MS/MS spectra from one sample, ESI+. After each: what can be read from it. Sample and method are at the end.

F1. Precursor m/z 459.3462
(81.070,0.10) "C6H9+"
(95.086,0.26) "C7H11+"
(107.086,0.17) "C8H11+"
(109.101,0.16) "C8H13+"
(119.085,0.20) "C9H11+"
(121.101,0.21) "C9H13+"
(131.085,0.07) "C10H11+"
(133.101,0.10) "C10H13+"
(135.117,0.09) "C10H15+"
(145.101,0.21) "C11H13+"
(147.117,0.15) "C11H15+"
(149.132,0.17) "C11H17+"
(159.117,0.12) "C12H15+"
(161.133,0.16) "C12H17+"
(163.148,0.11) "C12H19+"
(173.132,0.22) "C13H17+"
(175.148,0.24) "C13H19+"
(177.164,1.00) "C13H21+"
(187.148,0.38) "C14H19+"
(189.164,0.23) "C14H21+"
(201.164,0.38) "C15H21+"
(203.179,0.22) "C15H23+"
(205.158,0.07) "C14H21O+"
(221.154,0.08) "C14H21O2+"
(233.153,0.34) "C15H21O2+"
(247.169,0.39) "C16H23O2+"
(423.325,0.19) "C29H43O2+ (loss of 2 H2O)"
(441.336,0.14) "C29H45O3+ (loss of H2O)"
-> Ion C29H47O4+, likely [M+H]+ of C29H46O4; structure open. Class: Prenol lipids. Retention 385 s.

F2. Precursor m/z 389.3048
(81.070,0.45) "C6H9+"
(93.070,0.10) "C7H9+"
(95.086,0.19) "C7H11+"
(105.070,0.07) "C8H9+"
(107.086,0.16) "C8H11+"
(109.101,0.16) "C8H13+"
(115.075,0.14) "C6H11O2+"
(119.086,0.12) "C9H11+"
(121.101,0.17) "C9H13+"
(133.101,0.18) "C10H13+"
(135.117,0.34) "C10H15+"
(147.117,0.19) "C11H15+"
(149.133,0.22) "C11H17+"
(151.112,0.14) "C10H15O+"
(161.133,0.48) "C12H17+"
(163.148,0.08) "C12H19+"
(175.148,0.21) "C13H19+"
(189.164,0.18) "C14H21+"
(201.164,0.09) "C15H21+"
(203.179,0.11) "C15H23+"
(209.154,0.07) "C13H21O2+"
(215.179,0.14) "C16H23+"
(235.169,0.22) "C15H23O2+"
(289.216,0.11) "C19H29O2+"
(321.257,0.08) "C24H33+ (loss of CH8O3)"
(339.269,0.10) "C24H35O+ (loss of CH6O2)"
(371.294,1.00) "C25H39O2+ (loss of H2O)"
(372.299,0.15)
-> Composition C25H41O3+; not identified further. Class: Steroids and steroid derivatives. Retention 363 s.
Chance of each structure for C25H42O4 [M+H-H2O]+: Methyl Deoxycholate, COC(=O)CCC(C)C1CCC2C3CCC4CC(O)CCC4(C)C3CC(O)C12C (0.23); COC1CCC2(C)C(CCC3C2CC(O)C2(C)C(C(C)CCC(=O)O)CCC32)C1 (0.03); none of these (0.74)

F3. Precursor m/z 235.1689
(57.070,0.19) "C4H9+"
(73.029,0.01)
(123.043,0.01)
(126.054,0.01)
(152.946,0.01)
(170.958,0.01)
(179.107,0.26) "C11H15O2+ (loss of C4H8)"
(180.110,0.01)
(189.163,0.01)
(235.169,1.00) "C15H23O2+ (precursor)"
-> Composition C15H23O2+; not identified further. Retention 375 s.

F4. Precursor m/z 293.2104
(67.055,0.09) "C5H7+"
(69.070,0.02)
(71.086,0.10) "C5H11+"
(79.054,0.02)
(80.948,0.02)
(81.033,0.08) "C5H5O+"
(81.070,0.12) "C6H9+"
(85.065,0.03)
(91.054,0.06) "C7H7+"
(95.049,0.15) "C6H7O+"
(95.086,0.07) "C7H11+"
(97.065,0.02)
(99.080,0.10) "C6H11O+"
(109.101,0.04)
(119.086,0.06) "C9H11+"
(131.085,0.03)
(133.101,0.03)
(135.116,0.03)
(145.101,0.03)
(151.112,1.00) "C10H15O+"
(152.115,0.03)
(159.117,0.04)
(163.111,0.03)
(165.128,0.04)
(177.128,0.06) "C12H17O+"
(223.134,0.03)
(275.201,0.10) "C18H27O2+ (loss of H2O)"
(293.211,0.90) "C18H29O3+ (precursor)"
-> Composition C18H29O3+; not identified further. Retention 360 s.

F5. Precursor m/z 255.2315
(55.055,0.41) "C4H7+"
(57.070,0.90) "C4H9+"
(67.055,0.30) "C5H7+"
(69.070,0.86) "C5H9+"
(71.086,0.56) "C5H11+"
(81.070,0.72) "C6H9+"
(83.086,1.00) "C6H11+"
(84.960,0.21)
(85.101,0.34) "C6H13+"
(93.070,0.40) "C7H9+"
(95.086,0.67) "C7H11+"
(97.065,0.32) "C6H9O+"
(97.101,0.60) "C7H13+"
(107.086,0.41) "C8H11+"
(109.101,0.47) "C8H13+"
(111.081,0.19) "C7H11O+"
(121.101,0.65) "C9H13+"
(123.117,0.27) "C9H15+"
(125.096,0.26) "C8H13O+"
(135.117,0.60) "C10H15+"
(139.112,0.28) "C9H15O+"
(149.133,0.50)
(153.128,0.19) "C10H17O+"
(163.148,0.37)
(219.211,0.53) "C16H27+ (loss of 2 H2O)"
(232.928,0.55)
(237.221,0.31) "C16H29O+ (loss of H2O)"
(250.939,0.23)
-> Composition C16H31O2+; not identified further. Class: Fatty Acyls. Retention 369 s.

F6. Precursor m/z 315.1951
(67.054,0.02)
(69.070,0.02)
(76.039,0.05)
(81.070,0.02)
(97.065,0.01)
(97.101,0.01)
(105.033,0.02)
(107.086,0.02)
(109.101,0.01)
(131.086,0.01) "C10H11+"
(145.065,0.01) "C10H9O+"
(147.080,0.02) "C10H11O+"
(149.060,0.24)
(171.080,0.02) "C12H11O+"
(187.112,1.00) "C13H15O+"
(188.115,0.07)
(199.112,0.05) "C14H15O+"
(213.127,0.02) "C15H17O+"
(227.144,0.07) "C16H19O+ (loss of C4H8O2)"
(232.927,0.02)
(269.189,0.08) "C19H25O+ (loss of CH2O2)"
(315.195,0.58) "C20H27O3+ (precursor)"
-> Level 3: C20H26O3 | [M+H]+ | 1,4a-dimethyl-9-oxo-7-propan-2-yl-3,4,10,10a-tetrahydro-2H-phenanthrene-1-carboxylic acid or isomer | CC(C)c1ccc2c(c1)C(=O)CC1C(C)(C(=O)O)CCCC21C. Retention 362 s.

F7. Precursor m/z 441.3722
(81.070,0.52) "C6H9+"
(93.070,0.23) "C7H9+"
(95.085,1.00) "C7H11+"
(107.085,0.61) "C8H11+"
(109.101,0.93) "C8H13+"
(119.086,0.45) "C9H11+"
(121.101,0.58) "C9H13+"
(123.117,0.36) "C9H15+"
(133.101,0.45) "C10H13+"
(135.117,0.43) "C10H15+"
(145.101,0.29) "C11H13+"
(147.117,0.44) "C11H15+"
(149.133,0.33) "C11H17+"
(159.117,0.38) "C12H15+"
(161.132,0.60) "C12H17+"
(163.148,0.34) "C12H19+"
(173.132,0.30) "C13H17+"
(175.148,0.52) "C13H19+"
(177.164,0.61) "C13H21+"
(187.148,0.41) "C14H19+"
(189.164,0.47) "C14H21+"
(201.164,0.37) "C15H21+"
(203.179,0.58) "C15H23+"
(207.174,0.23) "C14H23O+"
(215.179,0.24) "C16H23+"
(217.195,0.56) "C16H25+"
(423.365,0.32)
(441.376,0.23) "C30H49O2+ (precursor)"
-> Composition C30H49O2+; not identified further. Class: Prenol lipids. Retention 383 s.

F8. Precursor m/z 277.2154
(55.055,0.18) "C4H7+"
(57.070,0.08) "C4H9+"
(67.055,0.36) "C5H7+"
(69.070,0.11) "C5H9+"
(79.054,0.60) "C6H7+"
(81.070,0.49) "C6H9+"
(83.086,0.11) "C6H11+"
(87.044,0.11) "C4H7O2+"
(91.054,0.11) "C7H7+"
(93.070,1.00) "C7H9+"
(95.086,0.39) "C7H11+"
(105.070,0.10) "C8H9+"
(107.085,0.55) "C8H11+"
(109.101,0.22) "C8H13+"
(111.080,0.10) "C7H11O+"
(119.085,0.10) "C9H11+"
(121.101,0.80) "C9H13+"
(133.101,0.26) "C10H13+"
(135.117,0.66) "C10H15+"
(147.117,0.18) "C11H15+"
(149.133,0.39) "C11H17+"
(172.097,0.43)
(185.133,0.08)
(187.149,0.11) "C14H19+ (loss of C4H10O2)"
(213.922,0.09)
(235.168,0.08) "C15H23O2+ (loss of C3H6)"
(241.195,0.08) "C18H25+ (loss of 2 H2O)"
(277.216,0.96) "C18H29O2+ (precursor)"
-> Composition C18H29O2+; not identified further. Class: Fatty Acyls. Retention 383 s.

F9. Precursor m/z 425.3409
(81.070,0.31) "C6H9+"
(90.977,0.35)
(93.070,0.26) "C7H9+"
(95.086,1.00) "C7H11+"
(105.070,0.23) "C8H9+"
(107.085,0.58) "C8H11+"
(109.101,0.69) "C8H13+"
(119.086,0.36) "C9H11+"
(121.101,0.97) "C9H13+"
(133.101,0.61) "C10H13+"
(135.117,0.49) "C10H15+"
(147.117,0.48) "C11H15+"
(149.096,0.25) "C10H13O+"
(149.132,0.75) "C11H17+"
(159.116,0.26) "C12H15+"
(161.132,0.35) "C12H17+"
(163.148,0.26) "C12H19+"
(173.132,0.39) "C13H17+"
(175.148,0.43) "C13H19+"
(177.164,0.94) "C13H21+"
(187.148,0.25) "C14H19+"
(189.164,0.50) "C14H21+"
(203.179,0.58) "C15H23+"
(220.934,0.28)
(231.174,0.25) "C16H23O+"
(249.185,0.89) "C16H25O2+"
(407.332,0.32) "C29H43O+ (loss of H2O)"
(425.337,0.49) "C29H45O2+ (precursor)"
-> Composition C29H45O2+; not identified further. Retention 378 s.

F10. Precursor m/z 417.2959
(57.070,0.02)
(60.045,0.13) "C2H6NO+"
(69.070,0.04) "C5H9+"
(71.086,0.01)
(83.086,0.07) "C6H11+"
(88.039,0.02)
(95.085,0.01)
(97.101,0.06) "C7H13+"
(106.050,0.52) "C3H8NO3+"
(111.117,0.01)
(116.034,0.12) "C4H6NO3+"
(121.101,0.02)
(135.117,0.02)
(145.061,1.00) "C5H9N2O3+"
(146.065,0.01)
(163.072,0.08) "C5H11N2O4+"
(187.071,0.05) "C7H11N2O4+"
(237.221,0.23) "C16H29O+"
(238.225,0.01)
(266.248,0.13) "C17H32NO+"
(284.257,0.11) "C17H34NO2+"
(294.245,0.01)
(312.253,0.26) "C18H34NO3+"
(313.254,0.02)
(381.274,0.11) "C21H37N2O4+ (loss of 2 H2O)"
(382.277,0.02)
(399.286,0.17) "C21H39N2O5+ (loss of H2O)"
(400.291,0.02)
-> Ion C21H41N2O6+, likely [M+H]+ of C21H40N2O6; structure open. Class: Carboxylic acids and derivatives. Retention 361 s.
Chance of each structure for C21H40N2O6 [M+H]+: CCCCCCCCCCCCCC(O)CC(=O)NCC(=O)NC(CO)C(=O)O (in silico) (0.15); CC(C)CCCCCCCCCCC(O)CC(=O)NCC(=O)NC(CO)C(=O)O (in silico) (0.06); none of these (0.79)

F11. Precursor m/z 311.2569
(55.055,0.14) "C4H7+"
(67.055,0.50) "C5H7+"
(69.070,0.25) "C5H9+"
(71.049,0.16) "C4H7O+"
(79.054,0.12) "C6H7+"
(81.070,0.96) "C6H9+"
(83.086,0.19) "C6H11+"
(85.065,0.13) "C5H9O+"
(93.070,0.18) "C7H9+"
(95.085,1.00) "C7H11+"
(97.101,0.18) "C7H13+"
(105.070,0.10) "C8H9+"
(107.086,0.13) "C8H11+"
(109.101,0.63) "C8H13+"
(119.085,0.12) "C9H11+"
(121.101,0.34) "C9H13+"
(123.117,0.33) "C9H15+"
(131.085,0.11) "C10H11+"
(133.102,0.15) "C10H13+"
(135.117,0.24) "C10H15+"
(137.132,0.12) "C10H17+"
(147.117,0.16) "C11H15+"
(149.133,0.10) "C11H17+"
(161.132,0.23) "C12H17+"
(165.127,0.10) "C11H17O+"
(243.210,0.13) "C18H27+ (loss of CH8O3)"
(261.222,0.21) "C18H29O+ (loss of CH6O2)"
(279.231,0.24) "C18H31O2+ (loss of CH4O)"
-> Composition C19H35O3+; not identified further. Retention 374 s.

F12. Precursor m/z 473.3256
(81.070,0.13) "C6H9+"
(93.070,0.09) "C7H9+"
(95.086,0.32) "C7H11+"
(105.070,0.12) "C8H9+"
(107.086,0.19) "C8H11+"
(109.102,0.14) "C8H13+"
(111.081,0.22) "C7H11O+"
(119.086,0.21) "C9H11+"
(121.101,0.28) "C9H13+"
(133.101,0.19) "C10H13+"
(135.117,0.18) "C10H15+"
(145.102,0.10) "C11H13+"
(147.117,0.18) "C11H15+"
(149.133,0.32) "C11H17+"
(159.117,0.14) "C12H15+"
(161.133,0.17) "C12H17+"
(173.133,0.22) "C13H17+"
(175.148,0.71) "C13H19+"
(177.164,0.49) "C13H21+"
(187.148,0.27) "C14H19+"
(189.164,0.33) "C14H21+"
(193.159,1.00) "C13H21O+"
(205.159,0.09) "C14H21O+"
(217.159,0.09) "C15H21O+"
(233.154,0.16) "C15H21O2+"
(261.185,0.12)
(391.300,0.18) "C28H39O+ (loss of CH6O4)"
(409.310,0.40) "C28H41O2+ (loss of CH2O2 + H2O)"
-> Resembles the [M+H]+ spectrum of a known compound (C=C(C)C1CCC2(C(=O)O)CCC3(C)C(CCC4C5(C)CCC(=O)C(C)(C)C5C(O)CC43C)C12, m/z 471.3469); the precursor differs by +O -CH2. Formula C29H44O5, [M+H]+. Treat the relationship as a lead only. Retention 368 s.

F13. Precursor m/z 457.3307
(81.070,0.14) "C6H9+"
(95.085,0.28) "C7H11+"
(107.086,0.17) "C8H11+"
(109.101,0.27) "C8H13+"
(119.086,0.22) "C9H11+"
(121.101,0.20) "C9H13+"
(133.101,0.20) "C10H13+"
(135.117,0.22) "C10H15+"
(145.101,0.15) "C11H13+"
(147.117,0.17) "C11H15+"
(149.096,1.00) "C10H13O+"
(161.132,0.26) "C12H17+"
(173.133,0.26) "C13H17+"
(175.148,0.33) "C13H19+"
(177.164,0.32) "C13H21+"
(185.132,0.16) "C14H17+"
(187.148,0.30) "C14H19+"
(189.164,0.32) "C14H21+"
(193.158,0.22) "C13H21O+"
(199.148,0.23)
(201.164,0.15) "C15H21+"
(217.159,0.23) "C15H21O+"
(231.137,0.15)
(233.153,0.19) "C15H21O2+"
(393.315,0.33) "C28H41O+ (loss of CH2O2 + H2O)"
(411.326,0.36) "C28H43O2+ (loss of CH2O2)"
(421.309,0.18)
(439.318,0.14)
-> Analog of Betulonic acid (C=C(C)C1CCC2(C(=O)O)CCC3(C)C(CCC4C5(C)CCC(=O)C(C)(C)C5CCC43C)C12); mass difference +1.9793, +O -CH2. Likely C29H44O4, observed as [M+H]+. The link is tentative. Retention 383 s.

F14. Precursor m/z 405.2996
(81.070,0.06) "C6H9+"
(95.085,0.08) "C7H11+"
(105.070,0.06) "C8H9+"
(107.085,0.09) "C8H11+"
(109.101,0.08) "C8H13+"
(119.086,0.06) "C9H11+"
(121.101,0.08) "C9H13+"
(133.101,0.07) "C10H13+"
(145.101,0.41) "C11H13+"
(147.117,0.12) "C11H15+"
(149.132,0.14) "C11H17+"
(159.117,0.07) "C12H15+"
(173.133,0.06) "C13H17+"
(199.148,0.14) "C15H19+"
(201.164,0.09) "C15H21+"
(213.163,0.13) "C16H21+"
(215.179,0.15) "C16H23+"
(227.180,0.07) "C17H23+"
(245.153,0.05) "C16H21O2+"
(255.175,0.05)
(309.257,1.00) "C23H33+ (loss of C2H8O4)"
(310.259,0.13)
(319.243,0.11) "C24H31+ (loss of CH10O4)"
(337.252,0.29) "C24H33O+ (loss of CH8O3)"
(355.263,0.58) "C24H35O2+ (loss of CH6O2)"
(356.266,0.09)
(369.280,0.24) "C25H37O2+ (loss of 2 H2O)"
(373.274,0.29) "C24H37O3+ (loss of CH4O)"
-> methyl (3alpha)-3-hydroxy-12-oxocholan-24-oate, C25H40O4, [M+H]+, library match (level 2). SMILES COC(=O)CCC(C)C1CCC2C3CCC4CC(O)CCC4(C)C3CC(=O)C12C. Retention 383 s.

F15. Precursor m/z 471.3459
(81.070,0.02) "C6H9+"
(90.976,0.02)
(95.085,0.05) "C7H11+"
(105.070,0.02)
(107.086,0.02) "C8H11+"
(109.101,0.02) "C8H13+"
(119.085,0.02) "C9H11+"
(121.101,0.07) "C9H13+"
(133.102,0.02) "C10H13+"
(135.117,0.09) "C10H15+"
(137.133,0.02)
(147.117,0.02)
(161.132,0.03) "C12H17+"
(173.133,0.02) "C13H17+"
(175.148,0.13) "C13H19+"
(177.164,0.05) "C13H21+"
(187.148,0.02)
(189.163,0.20) "C14H21+"
(191.178,0.02)
(199.147,0.02)
(201.163,0.03)
(217.159,0.11) "C15H21O+"
(235.169,0.12) "C15H23O2+"
(271.206,0.04) "C19H27O+"
(407.332,0.03) "C29H43O+ (loss of CH2O2 + H2O)"
(425.342,0.09) "C29H45O2+ (loss of CH2O2)"
(435.322,0.02)
(471.347,1.00) "C30H47O4+ (precursor)"
-> Formula C30H46O4, ion [M+H]+. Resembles enoxolone (C1(O)CCC2(C)C(CCC3(C)C2C(=O)C=C2C4CC(C)(C(=O)O)CCC4(C)CCC23C)C1(C)C) but not peak for peak; possibly an isomer. Alternative with the same formula: CC1(C(=O)O)CCC2(C)CCC3(C)C(=C2C1)CC(=O)C1C2(C)CCC(O)C(C)(C)C2CCC13C. Retention 377 s.

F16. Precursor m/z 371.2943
(81.070,0.59) "C6H9+"
(93.070,0.16) "C7H9+"
(95.086,0.31) "C7H11+"
(105.070,0.15) "C8H9+"
(107.086,0.25) "C8H11+"
(109.101,0.19) "C8H13+"
(115.075,0.27) "C6H11O2+"
(119.086,0.19) "C9H11+"
(121.101,0.26) "C9H13+"
(133.101,0.25) "C10H13+"
(135.117,0.45) "C10H15+"
(147.117,0.30) "C11H15+"
(149.133,0.27) "C11H17+"
(159.117,0.11) "C12H15+"
(161.133,0.75) "C12H17+"
(163.148,0.16) "C12H19+"
(175.148,0.31) "C13H19+"
(189.164,0.15) "C14H21+"
(201.164,0.14) "C15H21+"
(203.143,0.15) "C14H19O+"
(203.179,0.10) "C15H23+"
(209.154,0.10) "C13H21O2+"
(215.180,0.18) "C16H23+"
(235.169,0.31) "C15H23O2+"
(261.185,0.11) "C17H25O2+"
(289.215,0.11) "C19H29O2+ (loss of C6H10)"
(339.269,0.12) "C24H35O+ (loss of CH4O)"
(371.295,1.00) "C25H39O2+ (precursor)"
-> Composition C25H39O2+; not identified further. Retention 363 s.

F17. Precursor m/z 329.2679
(55.055,0.10) "C4H7+"
(67.055,0.47) "C5H7+"
(69.070,0.23) "C5H9+"
(71.049,0.11) "C4H7O+"
(79.054,0.11) "C6H7+"
(81.070,0.98) "C6H9+"
(83.086,0.19) "C6H11+"
(85.065,0.12) "C5H9O+"
(93.070,0.22) "C7H9+"
(95.085,1.00) "C7H11+"
(97.101,0.16) "C7H13+"
(107.086,0.20) "C8H11+"
(109.101,0.65) "C8H13+"
(119.085,0.12) "C9H11+"
(121.101,0.32) "C9H13+"
(123.117,0.34) "C9H15+"
(131.085,0.10) "C10H11+"
(133.101,0.18) "C10H13+"
(135.117,0.24) "C10H15+"
(137.133,0.16) "C10H17+"
(147.117,0.19) "C11H15+"
(149.133,0.11) "C11H17+"
(161.132,0.25) "C12H17+"
(173.117,0.13) "C9H17O3+"
(173.132,0.10) "C13H17+"
(243.210,0.19) "C18H27+ (loss of CH10O4)"
(261.221,0.35) "C18H29O+ (loss of CH8O3)"
(279.231,0.69) "C18H31O2+ (loss of CH6O2)"
-> Ion C19H37O4+, likely [M+H]+ of C19H36O4; structure open. Retention 373 s.

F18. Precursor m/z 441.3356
(81.070,0.32) "C6H9+"
(93.070,0.20) "C7H9+"
(95.086,0.64) "C7H11+"
(105.070,0.17) "C8H9+"
(107.086,0.39) "C8H11+"
(109.101,0.41) "C8H13+"
(119.085,0.48) "C9H11+"
(121.101,0.55) "C9H13+"
(123.117,0.18) "C9H15+"
(133.101,0.27) "C10H13+"
(135.117,0.23) "C10H15+"
(145.101,0.46) "C11H13+"
(147.117,0.33) "C11H15+"
(149.132,0.33) "C11H17+"
(159.117,0.38) "C12H15+"
(161.132,0.31) "C12H17+"
(163.148,0.23) "C12H19+"
(173.132,0.50) "C13H17+"
(175.148,0.48) "C13H19+"
(177.164,1.00) "C13H21+"
(187.148,0.99) "C14H19+"
(189.164,0.31) "C14H21+"
(199.148,0.21) "C15H19+"
(201.164,0.67) "C15H21+"
(203.180,0.30) "C15H23+"
(233.154,0.98) "C15H21O2+"
(247.169,0.72) "C16H23O2+"
(423.326,0.27) "C29H43O2+ (loss of H2O)"
-> Composition C29H45O3+; not identified further. Class: Prenol lipids. Retention 386 s.

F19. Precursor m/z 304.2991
(58.066,0.19) "C3H8N+"
(80.050,0.02)
(90.977,0.03)
(91.054,0.54) "C7H7+"
(92.058,0.01)
(212.237,0.28) "C14H30N+ (loss of C7H8)"
(213.240,0.02)
(304.299,1.00) "C21H38N+ (precursor)"
-> [M]+ of C21H38N: Benzododecinium, CCCCCCCCCCCC[N+](C)(C)Cc1ccccc1, or an isomer much like it. Retention 363 s.
Chance of each structure for C21H38N [M]+: Benzododecinium, CCCCCCCCCCCC[N+](C)(C)Cc1ccccc1 (0.97); none of these (0.03)

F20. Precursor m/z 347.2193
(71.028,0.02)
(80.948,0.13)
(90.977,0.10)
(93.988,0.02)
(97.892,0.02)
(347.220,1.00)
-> Unassigned. Retention 365 s.

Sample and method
Organism: Mus musculus
Mass spectrometer: Q Exactive
Preparation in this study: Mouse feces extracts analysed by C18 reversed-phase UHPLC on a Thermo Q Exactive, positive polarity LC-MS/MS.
Medium: normal chow diet
Material: feces
Genotype: Fpr1 knockout
Dataset: SEED - Fpr1
